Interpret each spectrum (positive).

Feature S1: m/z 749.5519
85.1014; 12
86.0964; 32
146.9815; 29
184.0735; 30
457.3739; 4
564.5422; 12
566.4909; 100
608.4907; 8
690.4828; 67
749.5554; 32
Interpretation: C41H79N2NaO6P+; most likely C41H79N2O6P as [M+Na]+. No structure assigned. Class: Sphingolipids. RT 7.6 min.
Fragment ions: 85.1014 C6H13+; 86.0964 C5H12N+; 146.9815 C2H5NaO4P+; 690.4828 C38H70NNaO6P+ loss of C3H9N; 749.5554 precursor

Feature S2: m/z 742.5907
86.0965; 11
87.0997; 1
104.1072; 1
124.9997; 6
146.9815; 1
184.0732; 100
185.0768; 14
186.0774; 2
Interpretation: No confident match or formula. RT 8.4 min.

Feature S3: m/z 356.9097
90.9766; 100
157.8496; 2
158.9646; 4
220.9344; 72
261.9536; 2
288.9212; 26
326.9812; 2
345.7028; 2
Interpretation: No annotation. RT 3.8 min.

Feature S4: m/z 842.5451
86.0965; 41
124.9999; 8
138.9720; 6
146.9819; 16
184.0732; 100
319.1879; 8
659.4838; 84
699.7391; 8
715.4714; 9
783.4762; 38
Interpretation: No confident match or formula. RT 7.7 min.

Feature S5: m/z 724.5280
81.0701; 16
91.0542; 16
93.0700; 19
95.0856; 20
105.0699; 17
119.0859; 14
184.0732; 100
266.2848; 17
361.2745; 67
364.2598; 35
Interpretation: The ion is C41H75NO7P+. Class: Glycerophospholipids. RT 9.3 min.
Fragment ions: 81.0701 C6H9+; 91.0542 C7H7+; 93.0700 C7H9+; 95.0856 C7H11+; 105.0699 C8H9+; 119.0859 C9H11+; 266.2848 C18H36N+; 361.2745 C23H37O3+; 364.2598 C18H39NO4P+

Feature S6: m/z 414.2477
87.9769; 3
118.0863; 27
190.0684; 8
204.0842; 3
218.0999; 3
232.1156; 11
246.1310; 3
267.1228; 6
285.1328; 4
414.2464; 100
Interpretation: No annotation. RT 4.2 min.

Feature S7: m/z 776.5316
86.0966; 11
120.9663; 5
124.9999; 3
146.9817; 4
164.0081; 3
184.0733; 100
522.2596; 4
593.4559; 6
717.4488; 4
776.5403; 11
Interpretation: No confident match or formula. RT 7.1 min.

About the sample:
Species: Tunicata
MS platform: 6545 Q-TOF LC/MS
Preparation in this study: Tunicate extracts, some SPE fractions, analysed on an Agilent 6545 Q-TOF LC/MS.
Sample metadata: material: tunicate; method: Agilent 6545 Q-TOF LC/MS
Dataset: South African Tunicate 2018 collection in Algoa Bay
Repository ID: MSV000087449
